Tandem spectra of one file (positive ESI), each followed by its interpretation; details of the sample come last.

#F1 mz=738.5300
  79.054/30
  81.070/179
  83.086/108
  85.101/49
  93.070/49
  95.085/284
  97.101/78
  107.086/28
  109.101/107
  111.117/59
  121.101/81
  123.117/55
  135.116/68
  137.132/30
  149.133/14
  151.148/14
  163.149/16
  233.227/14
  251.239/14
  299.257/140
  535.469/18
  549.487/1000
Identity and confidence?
[M+NH4]+ of PG 32:1, C38H73O10P (rule-based lipid annotation). Observed at 7.7 min.
Peaks: 549.487 C35H65O4+ (C3H12NO6P lost) | 299.257 C18H35O3+ | 135.116 C10H15+ | 123.117 C9H15+ | 121.101 C9H13+ | 111.117 C8H15+ | 109.101 C8H13+ | 97.101 C7H13+ | 95.085 C7H11+ | 93.070 C7H9+ | 85.101 C6H13+ | 83.086 C6H11+ | 81.070 C6H9+

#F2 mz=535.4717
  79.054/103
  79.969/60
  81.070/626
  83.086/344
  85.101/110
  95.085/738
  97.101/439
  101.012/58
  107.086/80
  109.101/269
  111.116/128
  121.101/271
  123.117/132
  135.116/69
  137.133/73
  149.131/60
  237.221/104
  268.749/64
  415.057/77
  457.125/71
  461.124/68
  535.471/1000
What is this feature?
Tentative composition C34H63O4+. Observed at 7.8 min.
Peaks: 535.471 C34H63O4+ (precursor) | 237.221 C16H29O+ | 149.131 C11H17+ | 137.133 C10H17+ | 135.116 C10H15+ | 123.117 C9H15+ | 121.101 C9H13+ | 111.116 C8H15+ | 109.101 C8H13+ | 107.086 C8H11+ | 97.101 C7H13+ | 95.085 C7H11+ | 85.101 C6H13+ | 83.086 C6H11+ | 81.070 C6H9+ | 79.054 C6H7+

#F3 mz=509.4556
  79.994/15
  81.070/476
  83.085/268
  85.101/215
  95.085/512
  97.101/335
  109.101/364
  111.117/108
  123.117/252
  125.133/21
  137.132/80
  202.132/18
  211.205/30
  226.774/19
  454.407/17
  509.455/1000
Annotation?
Tentative composition C32H61O4+. Observed at 7.7 min.
Peaks: 509.455 C32H61O4+ (precursor) | 211.205 C14H27O+ | 137.132 C10H17+ | 125.133 C9H17+ | 123.117 C9H15+ | 111.117 C8H15+ | 109.101 C8H13+ | 97.101 C7H13+ | 95.085 C7H11+ | 85.101 C6H13+ | 83.085 C6H11+ | 81.070 C6H9+

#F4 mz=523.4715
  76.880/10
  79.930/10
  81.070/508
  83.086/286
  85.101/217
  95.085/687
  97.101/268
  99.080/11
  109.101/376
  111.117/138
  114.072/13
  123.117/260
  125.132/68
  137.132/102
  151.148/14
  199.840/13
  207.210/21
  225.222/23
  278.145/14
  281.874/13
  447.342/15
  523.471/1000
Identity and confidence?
Tentative composition C33H63O4+. Observed at 7.7 min.
Peaks: 523.471 C33H63O4+ (precursor) | 137.132 C10H17+ | 125.132 C9H17+ | 123.117 C9H15+ | 111.117 C8H15+ | 109.101 C8H13+ | 97.101 C7H13+ | 95.085 C7H11+ | 85.101 C6H13+ | 83.086 C6H11+ | 81.070 C6H9+

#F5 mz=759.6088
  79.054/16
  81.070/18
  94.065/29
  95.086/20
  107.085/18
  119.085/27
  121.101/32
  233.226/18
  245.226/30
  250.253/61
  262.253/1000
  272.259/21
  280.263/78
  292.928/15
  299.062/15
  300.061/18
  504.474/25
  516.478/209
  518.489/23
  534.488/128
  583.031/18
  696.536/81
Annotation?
Ion C42H83N2O9+, likely [M+NH4]+ of C42H79NO9; structure open. Class: Sphingolipids. Observed at 6.3 min.
Peaks: 534.488 C34H64NO3+ | 280.263 C18H34NO+ | 262.253 C18H32N+ | 250.253 C17H32N+

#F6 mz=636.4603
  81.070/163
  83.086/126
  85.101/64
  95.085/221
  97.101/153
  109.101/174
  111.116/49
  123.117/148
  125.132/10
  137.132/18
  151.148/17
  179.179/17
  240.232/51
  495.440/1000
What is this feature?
[M+H]+ of PE 28:0, C33H66NO8P (rule-based lipid annotation). Observed at 7.7 min.
Peaks: 495.440 C31H59O4+ (C2H8NO4P lost) | 240.232 C15H30NO+ | 123.117 C9H15+ | 111.116 C8H15+ | 109.101 C8H13+ | 97.101 C7H13+ | 95.085 C7H11+ | 85.101 C6H13+ | 83.086 C6H11+ | 81.070 C6H9+

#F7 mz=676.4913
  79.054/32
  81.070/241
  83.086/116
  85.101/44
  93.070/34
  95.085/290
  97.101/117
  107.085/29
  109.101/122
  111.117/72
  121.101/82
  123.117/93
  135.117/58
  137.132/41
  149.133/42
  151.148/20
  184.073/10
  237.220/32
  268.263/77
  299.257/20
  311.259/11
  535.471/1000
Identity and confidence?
Fragments are those of a phosphatidylethanolamine. Mass fits PE 31:1, C36H70NO8P, as [M+H]+. Observed at 7.7 min.
Peaks: 535.471 C34H63O4+ (C2H8NO4P lost) | 268.263 C17H34NO+ | 149.133 C11H17+ | 137.132 C10H17+ | 135.117 C10H15+ | 123.117 C9H15+ | 121.101 C9H13+ | 111.117 C8H15+ | 109.101 C8H13+ | 97.101 C7H13+ | 95.085 C7H11+ | 85.101 C6H13+ | 83.086 C6H11+ | 81.070 C6H9+

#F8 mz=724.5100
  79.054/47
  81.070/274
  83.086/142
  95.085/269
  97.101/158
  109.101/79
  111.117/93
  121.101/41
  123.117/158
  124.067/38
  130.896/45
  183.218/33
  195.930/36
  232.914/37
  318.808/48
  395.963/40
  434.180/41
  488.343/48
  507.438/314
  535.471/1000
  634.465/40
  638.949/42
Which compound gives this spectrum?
PG 31:1, C37H71O10P, [M+NH4]+; phosphatidylglycerol (or its isomer BMP) by its class-specific fragments. Observed at 6.4 min.
Peaks: 535.471 C34H63O4+ (C3H12NO6P lost) | 123.117 C9H15+ | 121.101 C9H13+ | 111.117 C8H15+ | 109.101 C8H13+ | 97.101 C7H13+ | 95.085 C7H11+ | 83.086 C6H11+ | 81.070 C6H9+ | 79.054 C6H7+

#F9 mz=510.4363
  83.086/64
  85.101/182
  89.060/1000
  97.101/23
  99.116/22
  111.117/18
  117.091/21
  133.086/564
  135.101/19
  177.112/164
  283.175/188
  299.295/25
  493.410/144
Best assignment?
Ion C27H60NO7+, likely [M+NH4]+ of C27H56O7; structure open. Class: Organooxygen compounds. Observed at 5.8 min.
Candidates for C27H56O7 [M+NH4]+, with the chance of each: CCCCCCCCCCCCCCCOCCOCCOCCOCCOCCOCCO 0.50 | not listed 0.50
Peaks: 493.410 C27H57O7+ (NH3 lost) | 283.175 C12H27O7+ | 85.101 C6H13+ | 83.086 C6H11+

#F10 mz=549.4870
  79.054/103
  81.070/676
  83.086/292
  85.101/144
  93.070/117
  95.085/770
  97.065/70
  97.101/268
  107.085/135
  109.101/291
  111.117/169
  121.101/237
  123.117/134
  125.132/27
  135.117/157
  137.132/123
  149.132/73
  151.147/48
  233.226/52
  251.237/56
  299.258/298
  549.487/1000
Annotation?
The ion is C35H65O4+. Class: Glycerolipids. Observed at 7.7 min.
Peaks: 549.487 C35H65O4+ (precursor) | 299.258 C18H35O3+ | 251.237 C17H31O+ | 233.226 C17H29+ | 149.132 C11H17+ | 137.132 C10H17+ | 135.117 C10H15+ | 123.117 C9H15+ | 121.101 C9H13+ | 111.117 C8H15+ | 109.101 C8H13+ | 107.085 C8H11+ | 97.101 C7H13+ | 97.065 C6H9O+ | 95.085 C7H11+ | 93.070 C7H9+ | 85.101 C6H13+ | 83.086 C6H11+ | 81.070 C6H9+ | 79.054 C6H7+

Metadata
Species: Cucumis melo
Mass spectrometer: Q Exactive
Material: root, end section
Genotype: eps mutant
Time: 5 days
Treatment: Bacillus velezensis FZB42
Data set: bacterized roots
MassIVE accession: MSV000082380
